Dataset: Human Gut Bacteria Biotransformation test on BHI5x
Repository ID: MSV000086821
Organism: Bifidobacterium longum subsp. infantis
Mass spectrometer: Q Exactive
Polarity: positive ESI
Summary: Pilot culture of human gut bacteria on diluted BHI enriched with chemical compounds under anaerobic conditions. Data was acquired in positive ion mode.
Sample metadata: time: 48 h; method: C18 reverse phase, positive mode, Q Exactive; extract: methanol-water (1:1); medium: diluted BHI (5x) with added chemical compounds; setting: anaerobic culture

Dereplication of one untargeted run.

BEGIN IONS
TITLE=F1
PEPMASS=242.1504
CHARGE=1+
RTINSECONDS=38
70.066 9 C4H8N+
72.081 6 C4H10N+
84.081 22 C5H10N+
86.060 6 C4H8NO+
86.097 17 C5H12N+
110.071 6 C5H8N3+
129.102 57 C6H13N2O+
141.066 14 C6H9N2O2+
141.102 5 C7H13N2O+
197.129 4
197.165 7
225.124 100 C11H17N2O3+
225.158 25
242.150 87 precursor
END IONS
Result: Ion C11H20N3O3+, likely [M+H]+ of C11H19N3O3; structure open. (p = 0.78).
Candidates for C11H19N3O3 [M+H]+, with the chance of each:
  CC(C)CC1NC(=O)C(CCC(N)=O)NC1=O 48%
  NCCCCC1NC(=O)C2CC(O)CN2C1=O (in silico) 3%
  other 49%

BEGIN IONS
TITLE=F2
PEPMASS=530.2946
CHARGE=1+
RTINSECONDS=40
70.066 100 C4H8N+
71.069 4
72.081 26 C4H10N+
84.045 4
84.081 6 C5H10N+
86.060 14 C4H8NO+
86.097 33 C5H12N+
110.072 8
116.071 4 C5H10NO2+
120.081 14 C8H10N+
127.087 17 C6H11N2O+
129.103 14 C6H13N2O+
143.082 5 C6H11N2O2+
143.118 5 C7H15N2O+
147.077 4
155.082 22 C7H11N2O2+
171.077 13 C7H11N2O3+
171.113 5 C8H15N2O2+
172.080 3
173.092 4
183.149 7 C10H19N2O+
211.146 4 C8H20FN2O3+
217.135 7 C10H18FN2O2+
229.155 35 C11H21N2O3+
244.094 4 C15H12F2N+
244.129 3
245.132 4
261.120 3
271.146 3
286.178 6
359.193 3
360.195 7
383.230 4 C24H29F2N2+
530.298 4 precursor
END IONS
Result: Formula C28H37F2N5O3 ([M+H]+), rings plus double bonds: 12. No structure assigned.

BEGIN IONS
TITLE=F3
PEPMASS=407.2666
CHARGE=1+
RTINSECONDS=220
70.066 100 C4H8N+
72.081 6 C4H10N+
84.081 7 C5H10N+
86.097 12 C5H12N+
137.071 5 C7H9N2O+
151.124 9 C9H15N2+
169.134 47 C9H17N2O+
183.150 49 C10H19N2O+
193.134 3
194.142 3
197.129 31 C10H17N2O2+
203.103 4 C8H15N2O4+
209.153 4
211.144 30 C11H19N2O2+
264.208 24 C15H26N3O+
292.203 83 C16H26N3O2+
294.181 9 C15H24N3O3+
308.199 11 C18H28O4+•
379.271 6 C20H35N4O3+
407.267 46 precursor
END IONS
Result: Ion formula C21H35N4O4+; adduct and structure open. (p = 1.00)

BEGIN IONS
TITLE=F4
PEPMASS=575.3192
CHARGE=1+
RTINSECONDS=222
70.066 100 C4H8N+
72.081 5 C4H10N+
80.976 4
86.060 4 C4H8NO+
86.097 10 C5H12N+
91.886 5
94.912 4
102.953 4
115.087 5 C5H11N2O+
120.081 29 C8H10N+
126.056 7 C6H8NO2+
140.068 4
169.058 9 C5H10N2NaO3+
187.933 5
198.123 4 C9H16N3O2+
211.142 4 C9H20N2NaO2+
217.133 22 C13H17N2O+
226.119 10 C10H16N3O3+
245.129 8 C14H17N2O2+
262.142 4 C13H21NNaO3+
265.858 5
266.111 7
301.988 5
304.200 20 C15H27N3NaO2+
331.163 10
332.194 6 C13H26N5O5+
350.206 19 C16H29N3NaO4+
428.214 9 C18H30N5O7+
429.253 5
447.259 35 C21H36N4NaO5+
530.297 13 C25H41N5NaO6+
575.317 79 precursor
END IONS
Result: Ion C26H44N6NaO7+, likely [M+Na]+ of C26H44N6O7; structure open. (p = 0.95).
Candidates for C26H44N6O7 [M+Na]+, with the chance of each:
  CC(C)CC(N)C(=O)N1CCCC1C(=O)NC(C(=O)N1CCCC1C(=O)NC(CCC(N)=O)C(=O)O)C(C)C 30%
  CCC(C)C(N)C(=O)N1CCCC1C(=O)NC(C(=O)N1CCCC1C(=O)NC(CCC(N)=O)C(=O)O)C(C)C (in silico) 5%
  other 65%

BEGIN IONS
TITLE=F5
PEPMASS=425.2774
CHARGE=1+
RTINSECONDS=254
70.066 100 C4H8N+
72.081 68 C4H10N+
86.097 24 C5H12N+
98.060 5 C5H8NO+
116.071 33 C5H10NO2+
126.055 4
169.134 34 C9H17N2O+
183.150 63 C10H19N2O+
197.129 27 C10H17N2O2+
211.144 85 C11H19N2O2+
215.140 17 C10H19N2O3+
241.156 3
310.213 40 C16H28N3O3+
312.193 10 C15H26N3O4+
425.276 25 precursor
END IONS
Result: Ion C21H37N4O5+, likely [M+H]+ of C21H36N4O5; structure open. (p = 1.00).
Candidates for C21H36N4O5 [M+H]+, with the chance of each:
  CC(C)CC(N)C(=O)N1CCCC1C(=O)NC(C(=O)N1CCCC1C(=O)O)C(C)C (in silico) 11%
  CCC(C)C(N)C(=O)N1CCCC1C(=O)NC(C(=O)N1CCCC1C(=O)O)C(C)C (in silico) 3%
  other 86%

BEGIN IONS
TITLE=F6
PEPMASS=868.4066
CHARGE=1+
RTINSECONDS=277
70.066 100 C4H8N+
81.897 6
86.097 16 C5H12N+
102.055 9 C4H8NO2+
110.954 6
168.099 6
195.113 23 C10H15N2O2+
199.108 9 C9H15N2O3+
216.099 11
217.084 8 C9H9N6O+
227.103 30 C10H15N2O4+
274.941 7
278.115 7 C14H12N7+
296.125 19
296.160 14 C14H22N3O4+
299.840 7
324.156 40 C15H22N3O5+
408.287 7
455.933 7
END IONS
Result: Ion formula C37H58N9O15+; adduct and structure open. (p = 0.90)

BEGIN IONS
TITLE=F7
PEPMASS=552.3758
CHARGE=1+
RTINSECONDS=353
70.066 100 C4H8N+
86.097 37 C5H12N+
98.060 3
183.149 38 C10H19N2O+
211.144 41 C11H19N2O2+
229.155 99 C11H21N2O3+
324.229 12 C17H30N3O3+
342.239 6 C17H32N3O4+
552.376 6 precursor
END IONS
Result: Ion C28H50N5O6+, likely [M+H]+ of C28H49N5O6; structure open. (p = 0.99).
Candidates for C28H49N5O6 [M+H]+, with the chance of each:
  CC(C)CC(N)C(=O)N1CCCC1C(=O)NC(CC(C)C)C(=O)N1CCCC1C(=O)NC(CC(C)C)C(=O)O 22%
  CCC(C)C(N)C(=O)N1CCCC1C(=O)NC(C(=O)N1CCCC1C(=O)NC(C(=O)O)C(C)CC)C(C)CC (in silico) 14%
  other 64%

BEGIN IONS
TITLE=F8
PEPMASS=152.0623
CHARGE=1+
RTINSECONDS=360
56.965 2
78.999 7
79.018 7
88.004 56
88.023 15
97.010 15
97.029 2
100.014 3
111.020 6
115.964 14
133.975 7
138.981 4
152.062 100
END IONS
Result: Unknown.

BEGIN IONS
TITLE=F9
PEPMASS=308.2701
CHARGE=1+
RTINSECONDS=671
109.076 30 C6H9N2+
126.103 8 C6H12N3+
240.232 100 C15H30NO+
308.270 39 precursor
END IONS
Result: Ion C18H34N3O+, likely [M+H]+ of C18H33N3O; structure open. Class: Fatty Acyls. (p = 0.99).
Candidates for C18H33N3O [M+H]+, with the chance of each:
  CCCCCCCCCCCC(=O)NCCCn1cccn1 (in silico) 15%
  N-(3-imidazol-1-ylpropyl)dodecanamide, CCCCCCCCCCCC(=O)NCCCn1ccnc1 3%
  other 82%

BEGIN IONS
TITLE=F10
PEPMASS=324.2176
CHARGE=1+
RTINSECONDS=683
55.055 5 C4H7+
57.070 42 C4H9+
69.070 17 C5H9+
71.086 23 C5H11+
81.070 18 C6H9+
83.086 16 C6H11+
85.101 20 C6H13+
89.047 5
93.070 12 C7H9+
95.086 19 C7H11+
97.065 5 C6H9O+
97.101 17 C7H13+
107.085 9 C8H11+
109.102 13 C8H13+
111.081 8 C7H11O+
115.076 6 C6H11O2+
121.101 13 C9H13+
123.117 6 C9H15+
125.097 11 C8H13O+
129.091 7 C7H13O2+
135.117 18 C10H15+
139.112 5 C9H15O+
149.024 100 C8H5O3+
149.133 20 C11H17+
153.128 14 C10H17O+
163.148 14 C12H19+
177.164 9 C13H21+
181.160 5
195.174 6 C13H23O+
204.800 5
231.901 6
241.884 11
247.243 26
265.253 39
283.225 16
283.261 8
END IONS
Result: Ion C18H30NO4+, likely [M+NH4]+ of C18H26O4; structure open. (p = 0.94)

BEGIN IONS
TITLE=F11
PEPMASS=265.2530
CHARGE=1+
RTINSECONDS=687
55.055 18 C4H7+
57.070 15 C4H9+
67.055 14 C5H7+
69.070 36 C5H9+
71.086 10 C5H11+
79.055 5 C6H7+
79.884 3
81.070 30 C6H9+
83.086 34 C6H11+
85.101 5 C6H13+
93.070 17 C7H9+
95.086 37 C7H11+
97.065 5 C6H9O+
97.101 31 C7H13+
107.086 15 C8H11+
109.101 25 C8H13+
111.117 13 C8H15+
120.845 4
121.101 34 C9H13+
123.117 20 C9H15+
128.954 5
135.117 28 C10H15+
136.841 3
137.133 6 C10H17+
141.128 3 C9H17O+
149.024 4
149.133 27 C11H17+
151.148 6 C11H19+
163.149 14 C12H19+
165.164 6 C12H21+
177.164 9 C13H21+
191.180 5 C14H23+
216.220 3
247.242 56 C18H31+
248.201 4
265.253 100 precursor
END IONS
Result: Ion formula C18H33O+; adduct and structure open. Class: Fatty Acyls. (p = 1.00)

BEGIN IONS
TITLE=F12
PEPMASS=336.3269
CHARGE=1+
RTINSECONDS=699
55.055 31 C4H7+
57.070 35 C4H9+
64.978 14
67.055 41 C5H7+
69.070 51 C5H9+
71.086 21 C5H11+
79.055 12 C6H7+
81.070 97 C6H9+
83.086 54 C6H11+
90.977 51
93.070 18 C7H9+
95.086 100 C7H11+
97.065 14 C6H9O+
97.101 50 C7H13+
100.076 17 C5H10NO+
105.070 13 C8H9+
107.086 23 C8H11+
109.101 63 C8H13+
111.081 12 C7H11O+
111.117 17 C8H15+
114.091 11 C6H12NO+
119.086 21 C9H11+
121.101 38 C9H13+
123.117 32 C9H15+
133.102 28 C10H13+
135.117 29 C10H15+
137.132 12 C10H17+
147.117 25 C11H15+
149.133 12 C11H17+
158.965 22
161.133 19 C12H17+
205.196 10
226.951 12
301.290 44 C22H37+
319.300 70 C22H39O+
336.326 28 precursor
END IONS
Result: Ion C22H42NO+, likely [M+H]+ of C22H41NO; structure open. (p = 0.92)
